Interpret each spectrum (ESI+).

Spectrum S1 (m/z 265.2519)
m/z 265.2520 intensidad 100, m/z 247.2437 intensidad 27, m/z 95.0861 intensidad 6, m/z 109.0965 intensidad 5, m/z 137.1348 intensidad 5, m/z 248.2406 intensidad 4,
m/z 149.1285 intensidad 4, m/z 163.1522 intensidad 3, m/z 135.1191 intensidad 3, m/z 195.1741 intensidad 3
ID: The ion is C18H33O+. Confidence 0.99. Eluted at 388 s.
Fragment ions: 265.2520 C18H33O+ (precursor); 247.2437 C18H31+ (H2O lost); 195.1741 C13H23O+ (C5H10 lost); 95.0861 C7H11+

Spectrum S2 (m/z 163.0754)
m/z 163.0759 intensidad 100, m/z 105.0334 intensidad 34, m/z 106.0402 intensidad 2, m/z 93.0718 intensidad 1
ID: The ion is C10H11O2+. Possibly formed in the source. Confidence 0.90. Eluted at 364 s.
Fragment ions: 163.0759 C10H11O2+ (precursor); 105.0334 C7H5O+ (C3H6O lost)

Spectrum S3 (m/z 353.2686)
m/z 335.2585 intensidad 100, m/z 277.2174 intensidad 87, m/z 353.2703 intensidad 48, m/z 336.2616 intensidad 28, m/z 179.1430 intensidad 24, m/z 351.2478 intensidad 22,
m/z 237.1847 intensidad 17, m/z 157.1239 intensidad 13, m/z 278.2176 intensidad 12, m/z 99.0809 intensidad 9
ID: Likely formula C21H36O4 ([M+H]+, ion C21H37O4+). Confidence 0.94. Eluted at 378 s.
Fragment ions: 353.2703 C21H37O4+ (precursor); 335.2585 C21H35O3+ (H2O lost); 277.2174 C18H29O2+ (C3H8O2 lost); 237.1847 C15H25O2+; 179.1430 C12H19O+; 157.1239 C9H17O2+; 99.0809 C6H11O+

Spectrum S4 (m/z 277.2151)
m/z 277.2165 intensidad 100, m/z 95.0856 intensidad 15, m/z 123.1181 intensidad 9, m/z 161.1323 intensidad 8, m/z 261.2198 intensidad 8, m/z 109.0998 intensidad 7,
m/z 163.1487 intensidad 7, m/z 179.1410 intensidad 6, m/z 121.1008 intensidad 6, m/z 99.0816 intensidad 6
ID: The ion is C18H29O2+. Confidence 0.99. Eluted at 376 s.
Fragment ions: 277.2165 C18H29O2+ (precursor); 179.1410 C12H19O+ (C6H10O lost); 163.1487 C12H19+; 161.1323 C12H17+; 123.1181 C9H15+; 121.1008 C9H13+; 109.0998 C8H13+; 99.0816 C6H11O+; 95.0856 C7H11+

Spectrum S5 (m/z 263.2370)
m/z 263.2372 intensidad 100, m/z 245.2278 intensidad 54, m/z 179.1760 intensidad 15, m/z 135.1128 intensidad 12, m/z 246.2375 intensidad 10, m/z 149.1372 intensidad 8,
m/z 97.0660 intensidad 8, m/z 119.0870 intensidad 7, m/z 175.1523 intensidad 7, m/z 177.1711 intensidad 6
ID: The ion is C18H31O+. Confidence 0.97. Eluted at 360 s.
Fragment ions: 263.2372 C18H31O+ (precursor); 245.2278 C18H29+ (H2O lost); 119.0870 C9H11+; 97.0660 C6H9O+

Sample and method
Source given for the study: environmental samples
MS platform: maXis
Setting: semi-arid steppe facility
Method: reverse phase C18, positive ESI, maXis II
Treatment: cadaver decomposition
Material: soil swab near human cadaver
Data set: Postmortem interval prediction using metabolomics - Soil samples during body decomposition
